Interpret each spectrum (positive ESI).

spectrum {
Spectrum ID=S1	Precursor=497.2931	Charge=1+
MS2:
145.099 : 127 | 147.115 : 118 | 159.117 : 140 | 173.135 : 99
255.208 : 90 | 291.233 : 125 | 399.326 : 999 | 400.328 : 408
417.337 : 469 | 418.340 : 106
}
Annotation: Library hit: CARP toxin; C27H48O8S; [M+H-2H2O]+; CC(CCCC(CO)COS(=O)(=O)O)C1CCC2C3C(O)CC4CC(O)CCC4(C)C3CC(O)C12C. A positional isomer or stereoisomer could give the same spectrum. Eluted at 325 s.
Peaks: 159.117 = C12H15+ | 291.233 = C19H31O2+ | 399.326 = C27H43O2+ | 417.337 = C27H45O3+

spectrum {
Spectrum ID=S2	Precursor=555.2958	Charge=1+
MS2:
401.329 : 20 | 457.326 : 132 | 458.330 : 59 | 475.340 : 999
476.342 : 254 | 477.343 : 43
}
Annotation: Likely formula C27H48O8S ([M+Na]+, ion C27H48NaO8S+). Class: Steroids and steroid derivatives. Eluted at 325 s.
Peaks: 475.340 = C27H48NaO5+

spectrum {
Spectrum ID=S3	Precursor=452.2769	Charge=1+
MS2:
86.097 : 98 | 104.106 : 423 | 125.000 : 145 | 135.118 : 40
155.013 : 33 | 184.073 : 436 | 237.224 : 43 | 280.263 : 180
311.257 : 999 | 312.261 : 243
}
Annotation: The ion is C21H43NO7P+. Class: Glycerophospholipids. Eluted at 393 s.
Peaks: 104.106 = C5H14NO+ | 125.000 = C2H6O4P+ | 184.073 = C5H15NO4P+ | 280.263 = C18H34NO+ | 311.257 = C19H35O3+

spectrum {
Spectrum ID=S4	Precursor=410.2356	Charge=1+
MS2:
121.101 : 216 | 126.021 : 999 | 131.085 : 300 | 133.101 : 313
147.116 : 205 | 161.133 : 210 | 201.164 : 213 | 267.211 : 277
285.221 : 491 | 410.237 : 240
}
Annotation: C22H35NO4S, seen as [M+H]+: FA 20:5 amide of taurine. Double-bond position and branching are not determined. Eluted at 398 s.
Peaks: 121.101 = C9H13+ | 126.021 = C2H8NO3S+ | 131.085 = C10H11+ | 133.101 = C10H13+ | 161.133 = C12H17+ | 201.164 = C15H21+ | 267.211 = C20H27+ | 285.221 = C20H29O+ | 410.237 = precursor

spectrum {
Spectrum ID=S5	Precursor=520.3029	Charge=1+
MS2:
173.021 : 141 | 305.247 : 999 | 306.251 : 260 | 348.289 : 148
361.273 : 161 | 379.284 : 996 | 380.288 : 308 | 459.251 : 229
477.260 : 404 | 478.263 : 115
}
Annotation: The ion is C25H47NO8P+. Eluted at 411 s.
Peaks: 173.021 = C3H10O6P+ | 305.247 = C20H33O2+ | 348.289 = C22H38NO2+ | 361.273 = C23H37O3+ | 379.284 = C23H39O4+ | 459.251 = C23H40O7P+ | 477.260 = C23H42O8P+

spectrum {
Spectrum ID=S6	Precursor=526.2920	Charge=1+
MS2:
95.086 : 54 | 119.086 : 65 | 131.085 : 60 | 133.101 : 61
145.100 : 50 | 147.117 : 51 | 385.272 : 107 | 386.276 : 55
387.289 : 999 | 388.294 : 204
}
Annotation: The ion is C27H45NO7P+. Eluted at 411 s.
Peaks: 95.086 = C7H11+ | 119.086 = C9H11+ | 131.085 = C10H11+ | 133.101 = C10H13+ | 145.100 = C11H13+ | 147.117 = C11H15+ | 387.289 = C25H39O3+

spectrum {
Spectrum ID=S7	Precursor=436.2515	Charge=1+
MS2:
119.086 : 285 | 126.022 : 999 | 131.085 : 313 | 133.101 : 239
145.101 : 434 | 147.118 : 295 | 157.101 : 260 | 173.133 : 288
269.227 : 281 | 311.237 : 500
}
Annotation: C24H37NO4S, seen as [M+H]+: FA 22:6 amide of taurine. Double-bond position and branching are not determined. Eluted at 418 s.
Peaks: 119.086 = C9H11+ | 126.022 = C2H8NO3S+ | 131.085 = C10H11+ | 133.101 = C10H13+ | 145.101 = C11H13+ | 147.118 = C11H15+ | 157.101 = C12H13+ | 173.133 = C13H17+ | 269.227 = C20H29+ | 311.237 = C22H31O+

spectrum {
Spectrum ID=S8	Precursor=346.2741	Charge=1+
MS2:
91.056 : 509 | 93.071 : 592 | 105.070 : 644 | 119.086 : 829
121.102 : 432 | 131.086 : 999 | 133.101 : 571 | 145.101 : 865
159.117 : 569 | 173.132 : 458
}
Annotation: The ion is C22H36NO2+. Eluted at 440 s.
Peaks: 93.071 = C7H9+ | 105.070 = C8H9+ | 119.086 = C9H11+ | 121.102 = C9H13+ | 131.086 = C10H11+ | 133.101 = C10H13+ | 145.101 = C11H13+ | 159.117 = C12H15+ | 173.132 = C13H17+

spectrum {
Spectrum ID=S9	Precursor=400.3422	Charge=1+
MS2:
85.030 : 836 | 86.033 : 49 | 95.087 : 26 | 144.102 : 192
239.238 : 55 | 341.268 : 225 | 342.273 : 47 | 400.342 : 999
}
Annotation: Lipid CAR 16:0 (C23H45NO4, [M+H]+), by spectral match. Eluted at 442 s.
Peaks: 144.102 = C7H14NO2+ | 239.238 = C16H31O+ | 341.268 = C20H37O4+ | 400.342 = precursor

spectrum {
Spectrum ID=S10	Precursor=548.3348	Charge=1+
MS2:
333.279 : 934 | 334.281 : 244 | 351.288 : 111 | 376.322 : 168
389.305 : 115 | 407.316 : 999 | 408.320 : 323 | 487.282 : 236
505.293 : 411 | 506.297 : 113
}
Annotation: The ion is C27H51NO8P+. Eluted at 443 s.
Peaks: 333.279 = C22H37O2+ | 351.288 = C22H39O3+ | 376.322 = C24H42NO2+ | 389.305 = C25H41O3+ | 407.316 = C25H43O4+ | 487.282 = C25H44O7P+ | 505.293 = C25H46O8P+

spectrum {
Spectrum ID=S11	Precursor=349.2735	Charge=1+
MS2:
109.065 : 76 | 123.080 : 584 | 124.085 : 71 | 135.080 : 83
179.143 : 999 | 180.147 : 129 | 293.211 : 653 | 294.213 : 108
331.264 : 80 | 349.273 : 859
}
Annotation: The ion is C22H37O3+. Eluted at 464 s.
Peaks: 109.065 = C7H9O+ | 123.080 = C8H11O+ | 135.080 = C9H11O+ | 179.143 = C12H19O+ | 293.211 = C18H29O3+ | 331.264 = C22H35O2+ | 349.273 = precursor

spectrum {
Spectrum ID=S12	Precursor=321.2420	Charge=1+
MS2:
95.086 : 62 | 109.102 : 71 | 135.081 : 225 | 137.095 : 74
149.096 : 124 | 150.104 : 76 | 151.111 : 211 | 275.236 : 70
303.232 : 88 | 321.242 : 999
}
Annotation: The ion is C20H33O3+. Eluted at 486 s.
Candidates for C20H32O3 [M+H]+, with the chance of each: 12,15-Epoxy-13,14-dimethyloctadeca-12,14,16-trienoic acid, CC=Cc1oc(CCCCCCCCCCC(=O)O)c(C)c1C (0.44) | 6-Oxocativic acid, CC1=CC(=O)C2C(C)(C)CCCC2(C)C1CCC(C)CC(=O)O (0.07) | none of these (0.49)
Peaks: 95.086 = C7H11+ | 109.102 = C8H13+ | 135.081 = C9H11O+ | 149.096 = C10H13O+ | 150.104 = C10H14O+• | 151.111 = C10H15O+ | 275.236 = C19H31O+ | 303.232 = C20H31O2+ | 321.242 = precursor

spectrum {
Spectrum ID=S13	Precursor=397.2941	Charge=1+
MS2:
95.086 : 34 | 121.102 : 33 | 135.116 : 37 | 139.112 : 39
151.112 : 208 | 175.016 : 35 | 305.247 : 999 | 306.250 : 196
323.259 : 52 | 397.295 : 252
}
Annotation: Likely formula C23H40O5 ([M+H]+, ion C23H41O5+). Class: Fatty Acyls. Eluted at 492 s.
Candidates for C23H40O5 [M+H]+, with the chance of each: CCCc1oc(CCCCCCCCCCC(=O)OCC(O)CO)c(C)c1C (in silico) (0.14) | CCCc1oc(CCCCCCCCCCC(=O)OC(CO)CO)c(C)c1C (in silico) (0.08) | none of these (0.78)
Peaks: 151.112 = C10H15O+ | 305.247 = C20H33O2+ | 323.259 = C20H35O3+ | 397.295 = precursor

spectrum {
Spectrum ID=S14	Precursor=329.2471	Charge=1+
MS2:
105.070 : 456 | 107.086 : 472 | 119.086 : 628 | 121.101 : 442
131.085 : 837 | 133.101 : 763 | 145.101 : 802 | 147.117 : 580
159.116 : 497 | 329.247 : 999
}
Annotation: The ion is C22H33O2+. Class: Fatty Acyls. Eluted at 505 s.
Peaks: 105.070 = C8H9+ | 107.086 = C8H11+ | 119.086 = C9H11+ | 121.101 = C9H13+ | 131.085 = C10H11+ | 133.101 = C10H13+ | 145.101 = C11H13+ | 147.117 = C11H15+ | 159.116 = C12H15+ | 329.247 = precursor

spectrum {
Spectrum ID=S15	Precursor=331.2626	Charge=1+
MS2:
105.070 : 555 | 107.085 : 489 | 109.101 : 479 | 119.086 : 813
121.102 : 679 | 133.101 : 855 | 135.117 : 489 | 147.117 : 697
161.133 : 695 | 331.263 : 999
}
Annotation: The ion is C22H35O2+. Eluted at 519 s.
Peaks: 105.070 = C8H9+ | 107.085 = C8H11+ | 109.101 = C8H13+ | 119.086 = C9H11+ | 121.102 = C9H13+ | 133.101 = C10H13+ | 135.117 = C10H15+ | 147.117 = C11H15+ | 161.133 = C12H17+ | 331.263 = precursor

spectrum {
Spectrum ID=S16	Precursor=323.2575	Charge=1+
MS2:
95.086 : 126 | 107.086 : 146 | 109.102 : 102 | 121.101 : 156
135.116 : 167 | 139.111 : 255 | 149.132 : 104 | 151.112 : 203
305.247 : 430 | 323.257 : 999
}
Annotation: Likely formula C20H34O3 ([M+H]+, ion C20H35O3+). Eluted at 520 s.
Candidates for C20H34O3 [M+H]+, with the chance of each: CCCc1oc(CCCCCCCCCCC(=O)O)c(C)c1C (0.47) | CC1=C(CCC(C)CCCC(C)CC(=O)O)C(C)(C)CCC1=O (0.04) | none of these (0.49)
Peaks: 95.086 = C7H11+ | 107.086 = C8H11+ | 109.102 = C8H13+ | 121.101 = C9H13+ | 135.116 = C10H15+ | 139.111 = C9H15O+ | 149.132 = C11H17+ | 151.112 = C10H15O+ | 305.247 = C20H33O2+ | 323.257 = precursor

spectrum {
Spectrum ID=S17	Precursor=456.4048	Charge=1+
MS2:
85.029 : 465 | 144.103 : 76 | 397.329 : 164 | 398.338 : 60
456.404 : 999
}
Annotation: The ion is C27H54NO4+. Eluted at 525 s.
Peaks: 85.029 = C4H5O2+ | 456.404 = precursor

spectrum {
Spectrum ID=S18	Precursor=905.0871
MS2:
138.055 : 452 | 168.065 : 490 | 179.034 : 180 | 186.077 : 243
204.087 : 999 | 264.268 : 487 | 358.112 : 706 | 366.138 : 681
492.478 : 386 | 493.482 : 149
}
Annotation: Not annotated. Eluted at 526 s.

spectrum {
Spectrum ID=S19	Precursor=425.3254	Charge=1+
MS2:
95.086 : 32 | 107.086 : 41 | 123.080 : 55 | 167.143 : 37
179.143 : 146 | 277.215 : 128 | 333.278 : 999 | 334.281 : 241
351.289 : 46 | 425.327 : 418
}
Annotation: Likely formula C25H44O5 ([M+H]+, ion C25H45O5+). Class: Fatty Acyls. Eluted at 528 s.
Candidates for C25H44O5 [M+H]+, with the chance of each: CCCCCc1oc(CCCCCCCCCCC(=O)OCC(O)CO)c(C)c1C (in silico) (0.16) | CCCCCc1oc(CCCCCCCCCCC(=O)OC(CO)CO)c(C)c1C (in silico) (0.05) | none of these (0.79)
Peaks: 107.086 = C8H11+ | 123.080 = C8H11O+ | 179.143 = C12H19O+ | 277.215 = C18H29O2+ | 333.278 = C22H37O2+ | 351.289 = C22H39O3+ | 425.327 = precursor

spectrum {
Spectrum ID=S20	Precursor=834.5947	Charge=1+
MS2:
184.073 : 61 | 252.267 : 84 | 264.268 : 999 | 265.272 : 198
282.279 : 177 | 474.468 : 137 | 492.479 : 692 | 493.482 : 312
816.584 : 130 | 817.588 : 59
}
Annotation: Likely formula C44H83NO13 ([M+H]+, ion C44H84NO13+). Eluted at 533 s.
Peaks: 264.268 = C18H34N+ | 282.279 = C18H36NO+ | 474.468 = C32H60NO+ | 492.479 = C32H62NO2+ | 816.584 = C44H82NO12+

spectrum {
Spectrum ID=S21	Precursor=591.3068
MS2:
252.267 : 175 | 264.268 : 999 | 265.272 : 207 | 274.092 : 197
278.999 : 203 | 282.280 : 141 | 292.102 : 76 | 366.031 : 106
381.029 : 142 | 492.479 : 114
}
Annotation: Unknown. Eluted at 565 s.

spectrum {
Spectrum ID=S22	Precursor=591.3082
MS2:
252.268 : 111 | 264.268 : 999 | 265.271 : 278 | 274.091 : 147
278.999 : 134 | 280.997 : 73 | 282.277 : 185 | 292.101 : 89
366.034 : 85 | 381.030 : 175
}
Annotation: Unassigned. Eluted at 566 s.

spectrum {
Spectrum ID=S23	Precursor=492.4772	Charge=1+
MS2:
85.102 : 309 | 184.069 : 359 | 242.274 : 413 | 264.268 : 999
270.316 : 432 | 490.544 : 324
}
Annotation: Level 4: C32H62NO2+. Eluted at 568 s.
Peaks: 85.102 = C6H13+ | 264.268 = C18H34N+ | 270.316 = C18H40N+

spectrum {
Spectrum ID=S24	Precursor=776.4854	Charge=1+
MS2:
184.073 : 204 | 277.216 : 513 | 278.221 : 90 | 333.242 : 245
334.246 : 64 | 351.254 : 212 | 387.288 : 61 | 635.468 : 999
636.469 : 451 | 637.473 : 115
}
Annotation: The ion is C43H71NO9P+. Class: Glycerophospholipids. Eluted at 571 s.
Peaks: 184.073 = C5H15NO4P+ | 277.216 = C18H29O2+ | 333.242 = C21H33O3+ | 351.254 = C21H35O4+ | 387.288 = C25H39O3+ | 635.468 = C41H63O5+

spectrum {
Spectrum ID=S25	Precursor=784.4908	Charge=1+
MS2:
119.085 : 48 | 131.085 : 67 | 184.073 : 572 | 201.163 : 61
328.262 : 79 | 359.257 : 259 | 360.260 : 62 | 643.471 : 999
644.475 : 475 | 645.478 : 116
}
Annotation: The ion is C45H71NO8P+. Eluted at 574 s.
Peaks: 119.085 = C9H11+ | 131.085 = C10H11+ | 184.073 = C5H15NO4P+ | 201.163 = C15H21+ | 359.257 = C23H35O3+ | 643.471 = C43H63O4+

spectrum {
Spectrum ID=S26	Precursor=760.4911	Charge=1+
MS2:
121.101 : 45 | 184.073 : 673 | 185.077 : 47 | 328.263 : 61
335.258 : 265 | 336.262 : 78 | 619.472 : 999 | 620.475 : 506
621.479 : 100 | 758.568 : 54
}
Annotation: The ion is C43H71NO8P+. Eluted at 577 s.
Peaks: 121.101 = C9H13+ | 184.073 = C5H15NO4P+ | 328.263 = C22H34NO+ | 335.258 = C21H35O3+ | 619.472 = C41H63O4+

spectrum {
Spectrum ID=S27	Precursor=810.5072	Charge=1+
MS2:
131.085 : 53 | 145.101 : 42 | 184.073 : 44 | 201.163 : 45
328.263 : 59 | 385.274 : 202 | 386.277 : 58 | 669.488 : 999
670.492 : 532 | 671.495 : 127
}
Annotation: PE 42:11, C47H72NO8P, [M+H]+; phosphatidylethanolamine by its class-specific fragments. Eluted at 584 s.
Peaks: 131.085 = C10H11+ | 145.101 = C11H13+ | 201.163 = C15H21+ | 328.263 = C22H34NO+ | 385.274 = C25H37O3+ | 669.488 = C45H65O4+

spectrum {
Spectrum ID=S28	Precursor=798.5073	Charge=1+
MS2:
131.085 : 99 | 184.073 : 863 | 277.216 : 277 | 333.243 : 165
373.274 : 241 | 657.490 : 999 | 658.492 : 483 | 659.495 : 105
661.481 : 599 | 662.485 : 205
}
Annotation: Level 4: C46H73NO8P+. Eluted at 584 s.
Peaks: 131.085 = C10H11+ | 184.073 = C5H15NO4P+ | 277.216 = C18H29O2+ | 333.243 = C21H33O3+ | 373.274 = C24H37O3+ | 657.490 = C44H65O4+

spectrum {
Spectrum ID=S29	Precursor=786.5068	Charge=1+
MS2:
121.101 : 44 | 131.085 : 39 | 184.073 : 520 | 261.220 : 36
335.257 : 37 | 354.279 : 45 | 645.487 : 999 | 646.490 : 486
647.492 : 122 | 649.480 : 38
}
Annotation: The ion is C45H73NO8P+. Eluted at 590 s.
Peaks: 121.101 = C9H13+ | 184.073 = C5H15NO4P+ | 354.279 = C24H36NO+ | 645.487 = C43H65O4+

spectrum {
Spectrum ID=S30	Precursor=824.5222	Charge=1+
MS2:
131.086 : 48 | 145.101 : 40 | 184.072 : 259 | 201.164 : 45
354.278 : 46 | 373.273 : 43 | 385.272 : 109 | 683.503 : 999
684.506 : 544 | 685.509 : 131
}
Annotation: Formula only (level 4): ion C48H75NO8P+; adduct uncertain. Eluted at 597 s.
Peaks: 131.086 = C10H11+ | 184.072 = C5H15NO4P+ | 201.164 = C15H21+ | 373.273 = C24H37O3+ | 385.272 = C18H42O6P+ | 683.503 = C46H67O4+

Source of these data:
Source given for the study: food metagenome
MS platform: maXis
Setting: solid material, frozen
Material: Herring_raw
Method: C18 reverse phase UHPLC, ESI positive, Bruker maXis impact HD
Extract: ethanol-water (19:1)
Data set: GFOP - Food - Beverage - Data set 1
